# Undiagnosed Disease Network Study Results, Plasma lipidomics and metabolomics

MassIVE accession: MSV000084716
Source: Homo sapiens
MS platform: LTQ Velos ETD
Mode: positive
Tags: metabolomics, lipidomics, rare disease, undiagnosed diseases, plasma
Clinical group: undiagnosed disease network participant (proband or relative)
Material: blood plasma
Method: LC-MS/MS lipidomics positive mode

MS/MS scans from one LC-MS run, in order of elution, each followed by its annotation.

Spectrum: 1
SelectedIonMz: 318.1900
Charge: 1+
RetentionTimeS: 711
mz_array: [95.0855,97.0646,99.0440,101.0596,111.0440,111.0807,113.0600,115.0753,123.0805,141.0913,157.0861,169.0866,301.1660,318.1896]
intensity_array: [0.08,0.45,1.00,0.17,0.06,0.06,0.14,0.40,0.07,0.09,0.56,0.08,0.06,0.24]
ann: ["C7H11+","C6H9O+","C5H7O2+","C5H9O2+","C6H7O2+","C7H11O+","C6H9O2+","C6H11O2+","C8H11O+","C8H13O2+","C8H13O3+","C9H13O3+","C15H25O6+ (loss of NH3)","C15H28NO6+ precursor"]
Likely formula C15H24O6 ([M+NH4]+, ion C15H28NO6+). (p = 0.93)

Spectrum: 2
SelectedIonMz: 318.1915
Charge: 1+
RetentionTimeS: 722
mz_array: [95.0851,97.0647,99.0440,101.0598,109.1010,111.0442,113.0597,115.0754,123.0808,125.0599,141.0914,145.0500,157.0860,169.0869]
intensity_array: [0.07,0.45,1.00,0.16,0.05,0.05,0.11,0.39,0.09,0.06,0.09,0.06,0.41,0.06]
ann: ["C7H11+","C6H9O+","C5H7O2+","C5H9O2+","C8H13+","C6H7O2+","C6H9O2+","C6H11O2+","C8H11O+","C7H9O2+","C8H13O2+","C6H9O4+","C8H13O3+","C9H13O3+"]
Likely formula C15H24O6 ([M+NH4]+, ion C15H28NO6+). (p = 0.93)

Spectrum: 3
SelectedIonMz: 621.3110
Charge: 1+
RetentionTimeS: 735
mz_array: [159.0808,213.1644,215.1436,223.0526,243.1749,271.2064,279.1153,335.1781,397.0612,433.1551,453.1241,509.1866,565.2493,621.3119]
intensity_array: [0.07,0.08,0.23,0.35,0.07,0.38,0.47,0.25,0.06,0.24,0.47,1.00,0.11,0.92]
ann: ["C11H11O+","C16H21+","C15H19O+","C11H12O3P+","C17H23O+","C19H27O+","C15H20O3P+","C19H28O3P+","C17H19O7P2+","C19H31O7P2+","C21H27O7P2+","C25H35O7P2+","C29H43O7P2+ (loss of C4H8)","C33H51O7P2+ precursor"]
Likely formula C33H50O7P2 ([M+H]+, ion C33H51O7P2+). (p = 0.96).
Ranked candidates for C33H50O7P2 [M+H]+: CC(C)(C)c1ccc(OP2OCC3(CO2)COP(=O)(Oc2ccc(C(C)(C)C)cc2C(C)(C)C)OC3)c(C(C)(C)C)c1: 0.30; CC(C)(C)c1ccc(OP2(=O)OCC3(CO2)COP(=O)(c2ccc(C(C)(C)C)cc2C(C)(C)C)OC3)c(C(C)(C)C)c1 (in silico): 0.04; none of these: 0.66

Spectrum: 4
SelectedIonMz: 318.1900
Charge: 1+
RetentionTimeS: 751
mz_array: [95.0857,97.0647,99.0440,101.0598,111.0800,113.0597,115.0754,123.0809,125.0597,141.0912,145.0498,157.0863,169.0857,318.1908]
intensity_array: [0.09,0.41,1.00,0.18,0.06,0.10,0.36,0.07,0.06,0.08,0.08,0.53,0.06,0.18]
ann: ["C7H11+","C6H9O+","C5H7O2+","C5H9O2+","C7H11O+","C6H9O2+","C6H11O2+","C8H11O+","C7H9O2+","C8H13O2+","C6H9O4+","C8H13O3+","C9H13O3+","C15H28NO6+ precursor"]
Likely formula C15H24O6 ([M+NH4]+, ion C15H28NO6+). (p = 0.93)

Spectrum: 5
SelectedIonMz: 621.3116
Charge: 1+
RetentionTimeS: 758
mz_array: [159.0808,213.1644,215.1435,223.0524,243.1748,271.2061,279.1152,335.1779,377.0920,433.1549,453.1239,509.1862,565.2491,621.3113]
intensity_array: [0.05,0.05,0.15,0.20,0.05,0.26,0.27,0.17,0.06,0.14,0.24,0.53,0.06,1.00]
ann: ["C11H11O+","C16H21+","C15H19O+","C11H12O3P+","C17H23O+","C19H27O+","C15H20O3P+","C19H28O3P+","C15H23O7P2+","C19H31O7P2+","C21H27O7P2+","C25H35O7P2+","C29H43O7P2+ (loss of C4H8)","C33H51O7P2+ precursor"]
Likely formula C33H50O7P2 ([M+H]+, ion C33H51O7P2+). (p = 0.96).
Ranked candidates for C33H50O7P2 [M+H]+: CC(C)(C)c1ccc(OP2OCC3(CO2)COP(=O)(Oc2ccc(C(C)(C)C)cc2C(C)(C)C)OC3)c(C(C)(C)C)c1: 0.30; CC(C)(C)c1ccc(OP2(=O)OCC3(CO2)COP(=O)(c2ccc(C(C)(C)C)cc2C(C)(C)C)OC3)c(C(C)(C)C)c1 (in silico): 0.04; none of these: 0.66

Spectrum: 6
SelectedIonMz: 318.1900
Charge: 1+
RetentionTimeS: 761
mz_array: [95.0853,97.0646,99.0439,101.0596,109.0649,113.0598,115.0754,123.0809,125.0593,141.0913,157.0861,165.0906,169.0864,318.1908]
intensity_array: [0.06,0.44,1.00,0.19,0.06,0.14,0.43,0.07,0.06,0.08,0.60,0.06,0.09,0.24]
ann: ["C7H11+","C6H9O+","C5H7O2+","C5H9O2+","C7H9O+","C6H9O2+","C6H11O2+","C8H11O+","C7H9O2+","C8H13O2+","C8H13O3+","C10H13O2+","C9H13O3+","C15H28NO6+ precursor"]
Likely formula C15H24O6 ([M+NH4]+, ion C15H28NO6+). (p = 0.93)

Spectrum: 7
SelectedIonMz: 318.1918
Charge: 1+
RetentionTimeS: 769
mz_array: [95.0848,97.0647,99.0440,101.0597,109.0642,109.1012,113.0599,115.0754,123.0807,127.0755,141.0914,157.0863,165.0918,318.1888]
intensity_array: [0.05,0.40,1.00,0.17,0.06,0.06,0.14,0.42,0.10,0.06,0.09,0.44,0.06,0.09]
ann: ["C7H11+","C6H9O+","C5H7O2+","C5H9O2+","C7H9O+","C8H13+","C6H9O2+","C6H11O2+","C8H11O+","C7H11O2+","C8H13O2+","C8H13O3+","C10H13O2+","C15H28NO6+ precursor"]
Likely formula C15H24O6 ([M+NH4]+, ion C15H28NO6+). (p = 0.93)

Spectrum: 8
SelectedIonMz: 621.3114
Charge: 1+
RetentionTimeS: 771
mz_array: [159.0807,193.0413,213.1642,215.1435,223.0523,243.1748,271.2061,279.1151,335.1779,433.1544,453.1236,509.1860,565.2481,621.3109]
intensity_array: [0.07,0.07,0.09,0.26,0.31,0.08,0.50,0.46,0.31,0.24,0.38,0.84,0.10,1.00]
ann: ["C11H11O+",null,"C16H21+","C15H19O+","C11H12O3P+","C17H23O+","C19H27O+","C15H20O3P+","C19H28O3P+","C19H31O7P2+","C21H27O7P2+","C25H35O7P2+","C29H43O7P2+ (loss of C4H8)","C33H51O7P2+ precursor"]
Likely formula C33H50O7P2 ([M+H]+, ion C33H51O7P2+). Likely class: Benzene and substituted derivatives. (p = 0.96).
Ranked candidates for C33H50O7P2 [M+H]+: CC(C)(C)c1ccc(OP2OCC3(CO2)COP(=O)(Oc2ccc(C(C)(C)C)cc2C(C)(C)C)OC3)c(C(C)(C)C)c1: 0.30; CC(C)(C)c1ccc(OP2(=O)OCC3(CO2)COP(=O)(c2ccc(C(C)(C)C)cc2C(C)(C)C)OC3)c(C(C)(C)C)c1 (in silico): 0.04; none of these: 0.66

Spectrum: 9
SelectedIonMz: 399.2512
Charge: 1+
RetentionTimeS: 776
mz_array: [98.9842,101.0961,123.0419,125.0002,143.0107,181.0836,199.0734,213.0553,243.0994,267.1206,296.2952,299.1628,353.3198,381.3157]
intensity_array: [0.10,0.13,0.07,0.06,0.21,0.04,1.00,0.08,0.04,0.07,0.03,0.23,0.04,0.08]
ann: ["H4O4P+","C6H13O+",null,"C2H6O4P+","C2H8O5P+",null,"C6H16O5P+",null,"C8H20O6P+",null,null,"C12H28O6P+",null,null]
Level 3: C18H39O7P | [M+H]+ | Tri(butoxyethyl)phosphate or isomer | CCCCOCCOP(=O)(OCCOCCCC)OCCOCCCC

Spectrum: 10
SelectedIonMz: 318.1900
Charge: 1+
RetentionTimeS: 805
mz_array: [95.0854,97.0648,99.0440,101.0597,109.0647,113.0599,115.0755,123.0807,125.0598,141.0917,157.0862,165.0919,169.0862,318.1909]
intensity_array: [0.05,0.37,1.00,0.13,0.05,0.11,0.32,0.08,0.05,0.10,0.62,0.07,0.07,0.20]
ann: ["C7H11+","C6H9O+","C5H7O2+","C5H9O2+","C7H9O+","C6H9O2+","C6H11O2+","C8H11O+","C7H9O2+","C8H13O2+","C8H13O3+","C10H13O2+","C9H13O3+","C15H28NO6+ precursor"]
Likely formula C15H24O6 ([M+NH4]+, ion C15H28NO6+). (p = 0.93)

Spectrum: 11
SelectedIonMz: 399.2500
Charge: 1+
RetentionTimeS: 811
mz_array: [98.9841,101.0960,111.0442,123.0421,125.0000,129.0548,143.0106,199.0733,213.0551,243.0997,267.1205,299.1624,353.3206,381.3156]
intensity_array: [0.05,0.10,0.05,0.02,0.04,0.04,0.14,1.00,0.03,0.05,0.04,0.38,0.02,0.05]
ann: ["H4O4P+","C6H13O+",null,null,"C2H6O4P+",null,"C2H8O5P+","C6H16O5P+",null,"C8H20O6P+",null,"C12H28O6P+",null,null]
Tentative: Tri(butoxyethyl)phosphate (C18H39O7P, [M+H]+), CCCCOCCOP(=O)(OCCOCCCC)OCCOCCCC, or a close isomer.

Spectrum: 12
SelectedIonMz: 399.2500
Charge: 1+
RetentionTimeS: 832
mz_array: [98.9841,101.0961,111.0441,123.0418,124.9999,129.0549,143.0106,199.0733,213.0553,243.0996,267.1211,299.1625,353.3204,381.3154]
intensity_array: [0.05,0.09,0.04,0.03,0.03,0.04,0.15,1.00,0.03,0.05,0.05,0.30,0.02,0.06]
ann: ["H4O4P+","C6H13O+",null,null,"C2H6O4P+",null,"C2H8O5P+","C6H16O5P+",null,"C8H20O6P+",null,"C12H28O6P+",null,null]
C18H39O7P, [M+H]+: Tri(butoxyethyl)phosphate or an isomer (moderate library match). CCCCOCCOP(=O)(OCCOCCCC)OCCOCCCC

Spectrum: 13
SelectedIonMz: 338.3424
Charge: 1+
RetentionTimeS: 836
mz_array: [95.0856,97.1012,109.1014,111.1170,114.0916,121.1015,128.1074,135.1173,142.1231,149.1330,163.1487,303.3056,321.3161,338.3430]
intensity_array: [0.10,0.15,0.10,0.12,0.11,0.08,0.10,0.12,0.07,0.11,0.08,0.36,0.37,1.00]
ann: [null,"C7H13+","C8H13+","C8H15+","C6H12NO+","C9H13+","C7H14NO+","C10H15+","C8H16NO+","C11H17+","C12H19+","C22H39+ (loss of H2O + NH3)","C22H41O+ (loss of NH3)","C22H44NO+ precursor"]
[M+H]+ of FA 22:1 amide, C22H43NO; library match, given at the level the spectrum supports.

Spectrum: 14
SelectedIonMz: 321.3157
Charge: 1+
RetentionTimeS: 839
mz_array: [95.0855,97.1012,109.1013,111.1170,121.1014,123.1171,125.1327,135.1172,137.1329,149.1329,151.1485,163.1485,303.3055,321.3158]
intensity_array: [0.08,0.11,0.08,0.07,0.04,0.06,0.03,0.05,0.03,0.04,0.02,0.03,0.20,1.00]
ann: ["C7H11+","C7H13+","C8H13+","C8H15+","C9H13+","C9H15+","C9H17+","C10H15+","C10H17+","C11H17+","C11H19+","C12H19+","C22H39+ (loss of H2O)","C22H41O+ precursor"]
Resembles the [M+H-H2O]+ spectrum of Lactobacillic acid (CCCCCCC1CC1CCCCCCCCCC(=O)O, m/z 279.2682); the precursor differs by +C3H6. 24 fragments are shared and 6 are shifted. Ion formula C22H41O+. May be an in-source fragment of 13.

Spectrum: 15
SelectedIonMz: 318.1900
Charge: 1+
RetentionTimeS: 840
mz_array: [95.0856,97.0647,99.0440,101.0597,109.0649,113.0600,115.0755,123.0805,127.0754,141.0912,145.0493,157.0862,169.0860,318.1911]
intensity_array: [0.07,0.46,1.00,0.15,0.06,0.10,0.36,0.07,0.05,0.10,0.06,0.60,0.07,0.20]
ann: ["C7H11+","C6H9O+","C5H7O2+","C5H9O2+","C7H9O+","C6H9O2+","C6H11O2+","C8H11O+","C7H11O2+","C8H13O2+","C6H9O4+","C8H13O3+","C9H13O3+","C15H28NO6+ precursor"]
Likely formula C15H24O6 ([M+NH4]+, ion C15H28NO6+). (p = 0.93)

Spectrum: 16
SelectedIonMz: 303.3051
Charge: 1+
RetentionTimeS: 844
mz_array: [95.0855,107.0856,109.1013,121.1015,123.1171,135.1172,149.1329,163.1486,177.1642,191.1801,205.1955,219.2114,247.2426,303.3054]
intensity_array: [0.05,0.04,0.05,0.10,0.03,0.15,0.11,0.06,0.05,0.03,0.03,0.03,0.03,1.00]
ann: ["C7H11+","C8H11+","C8H13+","C9H13+","C9H15+","C10H15+","C11H17+","C12H19+","C13H21+","C14H23+","C15H25+ (loss of C7H14)","C16H27+ (loss of C6H12)","C18H31+ (loss of C4H8)","C22H39+ precursor"]
Composition C22H39+; not identified further. May be an in-source fragment. (p = 1.00)

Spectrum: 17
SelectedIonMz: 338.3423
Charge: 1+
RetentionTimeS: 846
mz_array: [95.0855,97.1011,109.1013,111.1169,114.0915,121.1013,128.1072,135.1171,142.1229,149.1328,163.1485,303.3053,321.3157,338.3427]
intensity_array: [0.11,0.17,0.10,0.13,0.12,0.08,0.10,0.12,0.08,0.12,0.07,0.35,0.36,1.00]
ann: [null,"C7H13+","C8H13+","C8H15+","C6H12NO+","C9H13+","C7H14NO+","C10H15+","C8H16NO+","C11H17+","C12H19+","C22H39+ (loss of H2O + NH3)","C22H41O+ (loss of NH3)","C22H44NO+ precursor"]
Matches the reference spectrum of FA 22:1 amide: C22H43NO, ion [M+H]+.

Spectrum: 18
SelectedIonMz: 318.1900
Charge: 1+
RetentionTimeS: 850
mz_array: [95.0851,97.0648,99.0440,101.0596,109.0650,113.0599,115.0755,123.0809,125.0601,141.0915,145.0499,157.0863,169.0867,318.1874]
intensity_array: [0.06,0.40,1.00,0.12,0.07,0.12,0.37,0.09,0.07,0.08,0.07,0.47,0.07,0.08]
ann: ["C7H11+","C6H9O+","C5H7O2+","C5H9O2+","C7H9O+","C6H9O2+","C6H11O2+","C8H11O+","C7H9O2+","C8H13O2+","C6H9O4+","C8H13O3+","C9H13O3+",null]
Likely formula C15H24O6 ([M+NH4]+, ion C15H28NO6+). (p = 0.93)

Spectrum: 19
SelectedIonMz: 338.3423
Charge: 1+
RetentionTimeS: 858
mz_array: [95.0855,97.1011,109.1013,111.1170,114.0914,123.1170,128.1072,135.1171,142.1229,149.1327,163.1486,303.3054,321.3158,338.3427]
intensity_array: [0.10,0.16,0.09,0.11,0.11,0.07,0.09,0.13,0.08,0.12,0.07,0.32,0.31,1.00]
ann: [null,"C7H13+","C8H13+","C8H15+","C6H12NO+","C9H15+","C7H14NO+","C10H15+","C8H16NO+","C11H17+","C12H19+","C22H39+ (loss of H2O + NH3)","C22H41O+ (loss of NH3)","C22H44NO+ precursor"]
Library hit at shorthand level: FA 22:1 amide | C22H43NO | [M+H]+. Double-bond position and branching are not determined.

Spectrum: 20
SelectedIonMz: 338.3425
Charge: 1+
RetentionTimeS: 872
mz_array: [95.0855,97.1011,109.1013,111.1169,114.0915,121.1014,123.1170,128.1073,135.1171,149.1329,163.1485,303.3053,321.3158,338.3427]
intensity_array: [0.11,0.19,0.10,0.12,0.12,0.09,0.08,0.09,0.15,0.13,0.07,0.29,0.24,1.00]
ann: ["C7H11+","C7H13+","C8H13+","C8H15+","C6H12NO+","C9H13+","C9H15+","C7H14NO+","C10H15+","C11H17+","C12H19+","C22H39+ (loss of H2O + NH3)","C22H41O+ (loss of NH3)","C22H44NO+ precursor"]
Likely formula C22H43NO ([M+H]+, ion C22H44NO+). Likely class: Fatty Acyls. (p = 0.97)

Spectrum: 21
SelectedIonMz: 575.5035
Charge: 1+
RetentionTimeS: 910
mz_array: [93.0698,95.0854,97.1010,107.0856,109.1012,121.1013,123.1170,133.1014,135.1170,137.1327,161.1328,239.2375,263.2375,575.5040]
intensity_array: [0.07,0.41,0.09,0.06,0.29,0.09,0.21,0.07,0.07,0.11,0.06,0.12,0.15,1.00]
ann: ["C7H9+","C7H11+","C7H13+","C8H11+","C8H13+","C9H13+","C9H15+","C10H13+","C10H15+","C10H17+","C12H17+","C16H31O+","C18H31O+","C37H67O4+ precursor"]
Composition C37H67O4+; not identified further. (p = 0.99)

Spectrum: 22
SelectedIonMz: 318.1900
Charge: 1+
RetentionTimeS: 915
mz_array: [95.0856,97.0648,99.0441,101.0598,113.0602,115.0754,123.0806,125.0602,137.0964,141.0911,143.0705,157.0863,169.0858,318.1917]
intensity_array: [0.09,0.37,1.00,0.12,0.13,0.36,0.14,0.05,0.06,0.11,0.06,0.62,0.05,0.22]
ann: ["C7H11+","C6H9O+","C5H7O2+","C5H9O2+","C6H9O2+","C6H11O2+","C8H11O+","C7H9O2+","C9H13O+","C8H13O2+","C7H11O3+","C8H13O3+","C9H13O3+","C15H28NO6+ precursor"]
Likely formula C15H24O6 ([M+NH4]+, ion C15H28NO6+). (p = 0.93)

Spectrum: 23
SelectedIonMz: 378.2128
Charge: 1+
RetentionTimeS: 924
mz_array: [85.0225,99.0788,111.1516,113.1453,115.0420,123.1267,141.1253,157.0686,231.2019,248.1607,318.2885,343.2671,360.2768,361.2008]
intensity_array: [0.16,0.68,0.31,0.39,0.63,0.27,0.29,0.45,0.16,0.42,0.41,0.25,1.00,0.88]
Unassigned.

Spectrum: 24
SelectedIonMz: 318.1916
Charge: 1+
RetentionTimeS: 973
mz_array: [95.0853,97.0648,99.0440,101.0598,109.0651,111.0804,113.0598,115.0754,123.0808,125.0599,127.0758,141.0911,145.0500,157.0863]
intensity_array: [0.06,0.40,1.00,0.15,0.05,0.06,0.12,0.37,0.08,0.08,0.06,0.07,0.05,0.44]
ann: ["C7H11+","C6H9O+","C5H7O2+","C5H9O2+","C7H9O+","C7H11O+","C6H9O2+","C6H11O2+","C8H11O+","C7H9O2+","C7H11O2+","C8H13O2+","C6H9O4+","C8H13O3+"]
Composition C15H28NO6+; not identified further. (p = 0.98)

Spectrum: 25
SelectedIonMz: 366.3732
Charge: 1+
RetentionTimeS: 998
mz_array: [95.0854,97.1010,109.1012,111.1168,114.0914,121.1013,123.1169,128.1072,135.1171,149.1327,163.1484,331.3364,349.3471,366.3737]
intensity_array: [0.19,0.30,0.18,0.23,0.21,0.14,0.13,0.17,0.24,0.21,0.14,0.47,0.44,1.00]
ann: ["C7H11+","C7H13+","C8H13+","C8H15+","C6H12NO+","C9H13+","C9H15+","C7H14NO+","C10H15+","C11H17+","C12H19+","C24H43+ (loss of H2O + NH3)","C24H45O+ (loss of NH3)","C24H48NO+ precursor"]
Likely formula C24H47NO ([M+H]+, ion C24H48NO+). (p = 0.98)

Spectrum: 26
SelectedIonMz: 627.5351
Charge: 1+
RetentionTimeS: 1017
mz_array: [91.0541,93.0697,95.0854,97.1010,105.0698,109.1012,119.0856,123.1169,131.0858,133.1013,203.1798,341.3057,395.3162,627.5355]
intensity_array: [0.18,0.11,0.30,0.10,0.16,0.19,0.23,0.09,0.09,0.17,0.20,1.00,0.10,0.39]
ann: ["C7H7+","C7H9+","C7H11+","C7H13+","C8H9+","C8H13+","C9H11+","C9H15+","C10H11+","C10H13+","C15H23+","C21H41O3+","C24H43O4+","C41H71O4+ precursor"]
Composition C41H71O4+; not identified further. (p = 0.96)

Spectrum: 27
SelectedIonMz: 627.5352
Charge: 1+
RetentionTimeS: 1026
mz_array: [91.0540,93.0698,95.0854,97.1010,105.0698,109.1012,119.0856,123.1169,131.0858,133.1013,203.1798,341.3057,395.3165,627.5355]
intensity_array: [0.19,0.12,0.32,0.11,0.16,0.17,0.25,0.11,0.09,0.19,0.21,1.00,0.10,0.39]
ann: ["C7H7+","C7H9+","C7H11+","C7H13+","C8H9+","C8H13+","C9H11+","C9H15+","C10H11+","C10H13+","C15H23+","C21H41O3+","C24H43O4+","C41H71O4+ precursor"]
Composition C41H71O4+; not identified further. Likely class: Glycerolipids. (p = 0.96)

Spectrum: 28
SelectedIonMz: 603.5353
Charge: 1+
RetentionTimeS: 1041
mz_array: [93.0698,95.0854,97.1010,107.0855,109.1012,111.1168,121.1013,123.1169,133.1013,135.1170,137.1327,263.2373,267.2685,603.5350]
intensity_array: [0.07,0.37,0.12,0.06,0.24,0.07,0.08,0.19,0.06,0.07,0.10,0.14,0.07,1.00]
ann: ["C7H9+","C7H11+","C7H13+","C8H11+","C8H13+","C8H15+","C9H13+","C9H15+","C10H13+","C10H15+","C10H17+","C18H31O+","C18H35O+","C39H71O4+ precursor"]
Likely formula C39H72O5 ([M+H-H2O]+, ion C39H71O4+). (p = 0.92)

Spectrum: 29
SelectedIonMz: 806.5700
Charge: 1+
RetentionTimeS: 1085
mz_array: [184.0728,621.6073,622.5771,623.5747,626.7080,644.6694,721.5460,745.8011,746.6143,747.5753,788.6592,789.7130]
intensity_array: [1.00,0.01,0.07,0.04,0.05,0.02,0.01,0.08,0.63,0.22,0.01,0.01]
ann: ["C5H15NO4P+",null,"C39H76NO4+",null,null,null,null,null,null,null,null,null]
phosphatidylcholine; PC 38:6; C46H80NO8P; [M+H]+.

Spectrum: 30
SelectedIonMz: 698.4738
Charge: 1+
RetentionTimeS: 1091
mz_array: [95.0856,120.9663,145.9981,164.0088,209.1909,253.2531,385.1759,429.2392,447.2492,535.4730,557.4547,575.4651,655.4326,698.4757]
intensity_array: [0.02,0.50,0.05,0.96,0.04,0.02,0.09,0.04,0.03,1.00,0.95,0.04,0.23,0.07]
ann: [null,null,"C2H6NNaO3P+","C2H8NNaO4P+",null,null,"C17H31NaO6P+",null,null,"C34H63O4+","C34H62NaO4+",null,"C34H65NaO8P+ (loss of C2H5N)","C36H70NNaO8P+ precursor"]
Likely formula C36H70NO8P ([M+Na]+, ion C36H70NNaO8P+). Likely class: Glycerophospholipids. (p = 0.99)

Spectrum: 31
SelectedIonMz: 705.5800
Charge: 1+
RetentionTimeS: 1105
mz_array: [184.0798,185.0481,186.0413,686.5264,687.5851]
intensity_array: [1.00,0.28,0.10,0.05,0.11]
Unassigned.

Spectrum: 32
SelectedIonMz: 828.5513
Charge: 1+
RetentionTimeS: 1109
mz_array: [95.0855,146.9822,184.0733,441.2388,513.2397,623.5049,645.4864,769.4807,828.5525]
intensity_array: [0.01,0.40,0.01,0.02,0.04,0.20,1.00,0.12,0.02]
ann: [null,"C2H5NaO4P+",null,null,"C27H39NaO6P+","C41H67O4+",null,"C43H71NaO8P+ (loss of C3H9N)","C46H80NNaO8P+ precursor"]
Likely formula C46H80NO8P ([M+Na]+, ion C46H80NNaO8P+). Likely class: Glycerophospholipids. (p = 0.98)

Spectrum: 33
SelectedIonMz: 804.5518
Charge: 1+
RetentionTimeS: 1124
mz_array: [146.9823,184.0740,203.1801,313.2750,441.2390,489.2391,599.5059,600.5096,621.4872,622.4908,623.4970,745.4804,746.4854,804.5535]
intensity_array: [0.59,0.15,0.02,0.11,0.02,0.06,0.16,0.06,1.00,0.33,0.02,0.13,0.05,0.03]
ann: ["C2H5NaO4P+",null,null,"C19H37O3+",null,"C25H39NaO6P+","C39H67O4+",null,null,null,null,"C41H71NaO8P+ (loss of C3H9N)",null,"C44H80NNaO8P+ precursor"]
Likely formula C44H80NO8P ([M+Na]+, ion C44H80NNaO8P+). Likely class: Glycerophospholipids. (p = 0.93)
